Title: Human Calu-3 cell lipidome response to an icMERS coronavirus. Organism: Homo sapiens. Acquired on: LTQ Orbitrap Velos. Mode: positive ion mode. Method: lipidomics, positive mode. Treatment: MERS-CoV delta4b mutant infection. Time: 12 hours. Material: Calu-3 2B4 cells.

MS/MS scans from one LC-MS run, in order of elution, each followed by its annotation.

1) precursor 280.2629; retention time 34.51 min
95.0854,57(C7H11+)  109.1012,66(C8H13+)  114.0914,38(C6H12NO+)  123.1169,52(C9H15+)  128.1071,40(C7H14NO+)  135.1170,39(C10H15+)  137.1327,38(C10H17+)  142.1228,41(C8H16NO+)  147.1171,35(C11H15+)  149.1328,48(C11H17+)  151.1484,44(C11H19+)  156.1385,37(C9H18NO+)  161.1328,40  163.1484,39(C12H19+)  165.1640,57(C12H21+)  175.1484,38  179.1796,50(C13H23+)  184.1700,34(C11H22NO+)  198.1855,34(C12H24NO+)  245.2266,396(C18H29+)  263.2372,657(C18H31O+)  280.2638,999(C18H34NO+ precursor)
Assignment: Ion formula C18H34NO+; adduct and structure open. Likely class: Fatty Acyls.

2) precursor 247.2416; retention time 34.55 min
93.0697,25(C7H9+)  95.0854,40(C7H11+)  97.1011,9(C7H13+)  107.0854,41(C8H11+)  109.1011,35(C8H13+)  111.1169,6  121.1013,109(C9H13+)  123.1169,20(C9H15+)  124.0871,8  135.1170,175(C10H15+)  137.1324,13(C10H17+)  149.1326,133(C11H17+)  151.1484,16(C11H19+)  163.1484,85(C12H19+)  165.1635,25(C12H21+)  177.1640,58(C13H21+)  179.1782,6  191.1798,51(C14H23+)  205.1954,23(C15H25+)  206.9773,24  219.2111,6  247.2423,999(C18H31+ precursor)
Assignment: Ion formula C18H31+; adduct and structure open.

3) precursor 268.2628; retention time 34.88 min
95.0855,27(C7H11+)  97.1011,44(C7H13+)  100.0756,22(C5H10NO+)  109.1011,23(C8H13+)  111.1168,32(C8H15+)  114.0913,39(C6H12NO+)  121.1012,28(C9H13+)  123.1169,21(C9H15+)  125.0963,18(C8H13O+)  128.1071,34(C7H14NO+)  135.1170,44(C10H15+)  137.1328,18(C10H17+)  139.1120,18(C9H15O+)  142.1228,28(C8H16NO+)  149.1326,40  156.1384,22(C9H18NO+)  163.1482,25  170.1541,19(C10H20NO+)  177.1638,22  233.2267,200(C17H29+)  251.2370,190(C17H31O+)  268.2636,999(C17H34NO+ precursor)
Assignment: Ion formula C17H34NO+; adduct and structure open.

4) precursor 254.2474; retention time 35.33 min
95.0854,28(C7H11+)  97.1011,49(C7H13+)  100.0756,27(C5H10NO+)  109.1012,30(C8H13+)  111.0805,22(C7H11O+)  111.1168,23(C8H15+)  114.0914,52(C6H12NO+)  121.1013,33(C9H13+)  123.1169,32(C9H15+)  125.0963,22(C8H13O+)  128.1071,46(C7H14NO+)  135.1171,55(C10H15+)  137.1327,24(C10H17+)  139.1120,23(C9H15O+)  142.1229,31(C8H16NO+)  149.1328,53  156.1386,26(C9H18NO+)  163.1484,39  170.1542,25(C10H20NO+)  219.2112,267(C16H27+)  237.2217,246(C16H29O+)  254.2481,999(C16H32NO+ precursor)
Assignment: Likely formula C16H31NO ([M+H]+, ion C16H32NO+).

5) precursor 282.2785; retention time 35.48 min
95.0854,85(C7H11+)  97.1011,132(C7H13+)  100.0757,58(C5H10NO+)  109.1012,72(C8H13+)  111.0805,50(C7H11O+)  111.1169,95(C8H15+)  114.0914,98(C6H12NO+)  121.1013,80(C9H13+)  123.1170,47(C9H15+)  125.0963,47(C8H13O+)  128.1071,87(C7H14NO+)  135.1171,112(C10H15+)  139.1121,50(C9H15O+)  142.1230,66(C8H16NO+)  149.1328,107(C11H17+)  156.1386,50(C9H18NO+)  163.1484,71  170.1542,45(C10H20NO+)  177.1640,51  247.2425,361(C18H31+)  265.2531,331(C18H33O+)  282.2796,999(C18H36NO+ precursor)
Assignment: Lipid FA 18:1 amide (C18H35NO, [M+H]+), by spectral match.

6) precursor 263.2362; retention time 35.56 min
93.0697,15(C7H9+)  95.0853,143(C7H11+)  104.9919,15  107.0855,23(C8H11+)  109.1011,132(C8H13+)  113.0959,18(C7H13O+)  119.0854,16(C9H11+)  121.1012,46(C9H13+)  123.1168,92(C9H15+)  133.1011,45(C10H13+)  135.1167,37(C10H15+)  137.1325,50(C10H17+)  147.1169,38(C11H15+)  149.1324,43(C11H17+)  151.1482,35(C11H19+)  161.1325,52(C12H17+)  163.1483,43(C12H19+)  165.1640,38(C12H21+)  175.1483,35(C13H19+)  189.1641,26(C14H21+)  245.2264,230(C18H29+)  263.2368,999(C18H31O+ precursor)
Assignment: Ion formula C18H31O+; adduct and structure open.

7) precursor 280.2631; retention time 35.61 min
95.0854,52(C7H11+)  109.1012,64(C8H13+)  114.0915,37(C6H12NO+)  121.1014,33(C9H13+)  123.1170,51(C9H15+)  128.1071,41(C7H14NO+)  135.1171,43(C10H15+)  137.1327,41(C10H17+)  142.1230,36(C8H16NO+)  147.1170,31(C11H15+)  149.1328,48(C11H17+)  151.1484,41(C11H19+)  156.1386,36(C9H18NO+)  161.1329,36  163.1485,44(C12H19+)  165.1640,58(C12H21+)  175.1485,39  179.1797,52(C13H23+)  184.1700,37(C11H22NO+)  245.2267,392(C18H29+)  263.2373,621(C18H31O+)  280.2639,999(C18H34NO+ precursor)
Assignment: Ion formula C18H34NO+; adduct and structure open.

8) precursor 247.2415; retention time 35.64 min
93.0696,23(C7H9+)  95.0854,36(C7H11+)  97.1010,8(C7H13+)  107.0854,41(C8H11+)  109.1010,31(C8H13+)  121.1013,101(C9H13+)  123.1169,20(C9H15+)  124.0865,6  135.1169,173(C10H15+)  137.1327,15(C10H17+)  149.1327,140(C11H17+)  151.1483,20(C11H19+)  163.1484,87(C12H19+)  165.1637,24(C12H21+)  177.1640,58(C13H21+)  191.1796,46(C14H23+)  205.1952,21(C15H25+)  206.9770,17  219.2110,5  247.2422,999(C18H31+ precursor)
Assignment: Ion formula C18H31+; adduct and structure open.

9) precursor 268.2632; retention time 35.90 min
95.0853,24(C7H11+)  97.1010,41(C7H13+)  100.0757,20(C5H10NO+)  109.1011,24(C8H13+)  111.1168,32(C8H15+)  114.0913,38(C6H12NO+)  121.1012,23(C9H13+)  125.0962,19(C8H13O+)  128.1070,35(C7H14NO+)  135.1169,37(C10H15+)  139.1119,21(C9H15O+)  142.1227,25(C8H16NO+)  149.1328,40  163.1483,30  177.1638,18  184.1693,18(C11H22NO+)  198.1855,18(C12H24NO+)  227.9259,51  233.2267,171(C17H29+)  237.9215,26  251.2371,178(C17H31O+)  268.2635,999(C17H34NO+ precursor)
Assignment: Ion formula C17H34NO+; adduct and structure open.

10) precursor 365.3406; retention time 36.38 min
95.0855,568(C7H11+)  97.1011,338(C7H13+)  109.1012,885(C8H13+)  111.1169,306(C8H15+)  113.0598,999(C6H9O2+)  123.0807,437(C8H11O+)  123.1170,886(C9H15+)  127.0756,334(C7H11O2+)  137.0964,403(C9H13O+)  137.1328,825(C10H17+)  141.0913,258(C8H13O2+)  151.1122,306(C10H15O+)  151.1484,656(C11H19+)  155.1070,521(C9H15O2+)  165.1641,368(C12H21+)  169.1225,247(C10H17O2+)  179.1432,317(C12H19O+)  179.1797,226(C13H23+)  193.1590,200(C13H21O+)  197.1541,213(C12H21O2+)  319.3371,255(C23H43+)  347.3312,427(C24H43O+)
Assignment: Ion formula C24H45O2+; adduct and structure open.

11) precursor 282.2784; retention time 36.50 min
95.0855,82(C7H11+)  97.1011,123(C7H13+)  100.0757,59(C5H10NO+)  109.1012,69(C8H13+)  111.0806,48(C7H11O+)  111.1169,98(C8H15+)  114.0915,99(C6H12NO+)  121.1014,73(C9H13+)  123.1170,43(C9H15+)  125.0963,50(C8H13O+)  128.1072,87(C7H14NO+)  135.1171,113(C10H15+)  139.1121,48(C9H15O+)  142.1230,64(C8H16NO+)  149.1328,107(C11H17+)  156.1386,51(C9H18NO+)  163.1485,74  170.1542,41(C10H20NO+)  177.1640,49  247.2426,359(C18H31+)  265.2531,331(C18H33O+)  282.2797,999(C18H36NO+ precursor)
Assignment: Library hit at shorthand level: FA 18:1 amide | C18H35NO | [M+H]+.

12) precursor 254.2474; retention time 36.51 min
95.0854,29(C7H11+)  97.1012,53(C7H13+)  100.0757,26(C5H10NO+)  109.1012,32(C8H13+)  111.0805,22(C7H11O+)  111.1169,26(C8H15+)  114.0915,51(C6H12NO+)  121.1013,32(C9H13+)  123.1170,31(C9H15+)  125.0963,23(C8H13O+)  128.1072,45(C7H14NO+)  135.1171,58(C10H15+)  137.1327,28(C10H17+)  139.1121,22(C9H15O+)  142.1230,34(C8H16NO+)  149.1328,53  156.1386,25(C9H18NO+)  163.1485,38  184.1701,24(C11H22NO+)  219.2112,254(C16H27+)  237.2218,246(C16H29O+)  254.2482,999(C16H32NO+ precursor)
Assignment: Likely formula C16H31NO ([M+H]+, ion C16H32NO+). Likely class: Fatty Acyls.

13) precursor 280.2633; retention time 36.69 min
95.0854,61(C7H11+)  109.1012,67(C8H13+)  114.0915,37(C6H12NO+)  123.1170,50(C9H15+)  128.1072,41(C7H14NO+)  135.1171,40(C10H15+)  137.1327,39(C10H17+)  142.1230,37(C8H16NO+)  147.1171,35(C11H15+)  149.1327,46(C11H17+)  151.1484,40(C11H19+)  156.1386,35(C9H18NO+)  161.1328,38  163.1485,40(C12H19+)  165.1641,59(C12H21+)  170.1542,36(C10H20NO+)  175.1484,33  179.1797,51(C13H23+)  184.1699,37(C11H22NO+)  245.2268,407(C18H29+)  263.2374,644(C18H31O+)  280.2639,999(C18H34NO+ precursor)
Assignment: Ion formula C18H34NO+; adduct and structure open.

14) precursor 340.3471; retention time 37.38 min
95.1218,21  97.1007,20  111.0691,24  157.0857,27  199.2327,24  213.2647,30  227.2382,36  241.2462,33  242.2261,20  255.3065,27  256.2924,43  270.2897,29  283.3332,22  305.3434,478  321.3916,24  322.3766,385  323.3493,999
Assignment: No confident match or formula.

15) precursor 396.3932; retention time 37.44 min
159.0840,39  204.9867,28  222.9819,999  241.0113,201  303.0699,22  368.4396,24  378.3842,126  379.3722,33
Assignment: Unassigned.

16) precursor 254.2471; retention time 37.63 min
95.0854,45(C7H11+)  97.1011,71(C7H13+)  100.0756,42(C5H10NO+)  109.1011,48(C8H13+)  111.0805,32(C7H11O+)  111.1168,37(C8H15+)  114.0914,71(C6H12NO+)  121.1013,44(C9H13+)  123.1169,44(C9H15+)  128.1071,62(C7H14NO+)  135.1170,78(C10H15+)  137.1326,33(C10H17+)  139.1120,34(C9H15O+)  142.1229,47(C8H16NO+)  149.1327,80  156.1385,33(C9H18NO+)  163.1484,52  170.1540,33(C10H20NO+)  184.1698,31(C11H22NO+)  219.2110,319(C16H27+)  237.2216,269(C16H29O+)  254.2480,999(C16H32NO+ precursor)
Assignment: Likely formula C16H31NO ([M+H]+, ion C16H32NO+). Likely class: Fatty Acyls.

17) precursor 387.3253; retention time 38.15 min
173.0962,225(C12H13O+)  177.0909,23  201.1276,999(C14H17O+)  219.1382,64(C14H19O2+)  387.3257,841(C26H43O2+ precursor)
Assignment: Ion formula probably C26H43O2+.

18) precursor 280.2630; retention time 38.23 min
95.0854,63(C7H11+)  109.1012,61(C8H13+)  114.0914,40(C6H12NO+)  123.1169,51(C9H15+)  128.1071,39(C7H14NO+)  135.1170,38(C10H15+)  137.1327,38(C10H17+)  142.1228,40(C8H16NO+)  147.1170,33(C11H15+)  149.1327,46(C11H17+)  151.1484,44(C11H19+)  156.1386,39(C9H18NO+)  161.1327,41  163.1484,39(C12H19+)  165.1640,58(C12H21+)  170.1542,33(C10H20NO+)  175.1483,39  179.1795,52(C13H23+)  184.1699,36(C11H22NO+)  245.2266,401(C18H29+)  263.2372,659(C18H31O+)  280.2638,999(C18H34NO+ precursor)
Assignment: Ion formula C18H34NO+; adduct and structure open. Likely class: Fatty Acyls.

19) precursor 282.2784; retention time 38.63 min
95.0855,85(C7H11+)  97.1011,130(C7H13+)  100.0757,58(C5H10NO+)  109.1012,70(C8H13+)  111.0806,45(C7H11O+)  111.1169,91(C8H15+)  114.0915,103(C6H12NO+)  121.1014,69(C9H13+)  123.1169,46(C9H15+)  125.0963,52(C8H13O+)  128.1072,85(C7H14NO+)  135.1171,117(C10H15+)  139.1121,48(C9H15O+)  142.1230,69(C8H16NO+)  149.1328,103(C11H17+)  156.1386,53(C9H18NO+)  163.1484,74  177.1641,46  191.1798,44  247.2426,358(C18H31+)  265.2531,335(C18H33O+)  282.2796,999(C18H36NO+ precursor)
Assignment: Lipid FA 18:1 amide (C18H35NO, [M+H]+), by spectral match. The chain is known only by its carbons and double bonds.

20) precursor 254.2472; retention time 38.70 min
95.0853,77(C7H11+)  97.1010,137(C7H13+)  100.0755,71(C5H10NO+)  109.1011,76(C8H13+)  111.0804,56(C7H11O+)  111.1168,62(C8H15+)  114.0914,118(C6H12NO+)  121.1013,88(C9H13+)  123.1169,72(C9H15+)  125.0961,60(C8H13O+)  128.1071,97(C7H14NO+)  135.1170,133(C10H15+)  137.1326,50(C10H17+)  139.1120,48(C9H15O+)  142.1228,60(C8H16NO+)  149.1327,118  156.1385,51(C9H18NO+)  163.1484,88  170.1541,46(C10H20NO+)  219.2110,423(C16H27+)  237.2215,334(C16H29O+)  254.2480,999(C16H32NO+ precursor)
Assignment: Likely formula C16H31NO ([M+H]+, ion C16H32NO+).

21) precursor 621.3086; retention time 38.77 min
147.1171,34(C11H15+)  159.0808,52(C11H11O+)  193.0418,42  213.1644,61(C16H21+)  215.1436,161(C15H19O+)  223.0523,224(C11H12O3P+)  241.0631,21  241.1954,27(C18H25+)  243.1750,55(C17H23O+)  244.9981,25(C5H11O7P2+)  271.2063,311(C19H27O+)  279.1148,312(C15H20O3P+)  297.1255,28(C15H22O4P+)  335.1778,198(C19H28O3P+)  377.0924,44(C15H23O7P2+)  387.1726,20  397.0611,39(C17H19O7P2+)  433.1548,273(C19H31O7P2+)  453.1233,257(C21H27O7P2+)  509.1861,573(C25H35O7P2+)  565.2504,65(C29H43O7P2+)  621.3109,999(C33H51O7P2+ precursor)
Assignment: Likely formula C33H50O7P2 ([M+H]+, ion C33H51O7P2+). Likely class: Benzene and substituted derivatives.
Possible structures for C33H50O7P2 [M+H]+ (probability): CC(C)(C)c1ccc(OP2OCC3(CO2)COP(=O)(Oc2ccc(C(C)(C)C)cc2C(C)(C)C)OC3)c(C(C)(C)C)c1 0.30; CC(C)(C)c1ccc(OP2(=O)OCC3(CO2)COP(=O)(c2ccc(C(C)(C)C)cc2C(C)(C)C)OC3)c(C(C)(C)C)c1 (in silico) 0.04; not listed 0.66

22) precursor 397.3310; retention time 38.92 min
95.0855,128(C7H11+)  97.1012,69(C7H13+)  109.1012,127(C8H13+)  121.1013,81(C9H13+)  123.1168,90(C9H15+)  135.1172,92(C10H15+)  139.1120,69(C9H15O+)  149.1327,95(C11H17+)  153.1276,76(C10H17O+)  163.1485,61(C12H19+)  181.1588,64(C12H21O+)  195.1751,64(C13H23O+)  223.0516,59  261.2581,179(C19H33+)  279.2687,300(C19H35O+)  289.2531,183  305.2478,70  307.2639,462(C20H35O2+)  325.2740,968(C20H37O3+)  343.2846,933(C20H39O4+)  379.3216,229(C24H43O3+)  397.3318,999(C24H45O4+ precursor)
Assignment: Ion formula C24H45O4+; adduct and structure open.

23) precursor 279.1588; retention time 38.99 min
95.0855,405(C7H11+)  97.9520,77  107.0859,200(C8H11+)  109.1011,400(C8H13+)  109.9324,89  111.0798,103(C7H11O+)  121.1012,310(C9H13+)  123.1171,235(C9H15+)  135.1169,218(C10H15+)  137.0965,167(C9H13O+)  149.0234,999(C8H5O3+)  149.1328,141(C11H17+)  201.0473,185  213.9484,91  219.2091,117  223.0507,350  233.2283,146  236.0450,92  243.2105,116  244.2146,145  261.2193,237  262.2248,386
Assignment: Likely formula C16H22O4 ([M+H]+, ion C16H23O4+).
Possible structures for C16H22O4 [M+H]+ (probability): Dibutyl phthalate, CCCCOC(=O)c1ccccc1C(=O)OCCCC 0.30; Diisobutyl phthalate, CC(C)COC(=O)c1ccccc1C(=O)OCC(C)C 0.11; MEHP, CCCCC(CC)COC(=O)c1ccccc1C(=O)O 0.05; not listed 0.54

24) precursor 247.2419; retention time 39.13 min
93.0697,88(C7H9+)  95.0854,111(C7H11+)  97.1011,30(C7H13+)  107.0855,110(C8H11+)  109.1011,77(C8H13+)  121.1014,238(C9H13+)  123.1169,44(C9H15+)  124.0871,13  135.1170,365(C10H15+)  137.1327,21(C10H17+)  149.1328,263(C11H17+)  151.1483,35(C11H19+)  163.1484,178(C12H19+)  164.9222,10  165.1640,48(C12H21+)  177.1641,110(C13H21+)  179.1803,14  186.9122,13  191.1798,93(C14H23+)  205.1958,39(C15H25+)  206.9773,47  247.2424,999(C18H31+ precursor)
Assignment: Ion formula C18H31+; adduct and structure open.

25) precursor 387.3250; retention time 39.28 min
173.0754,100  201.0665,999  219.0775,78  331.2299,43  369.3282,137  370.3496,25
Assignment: No confident match or formula.
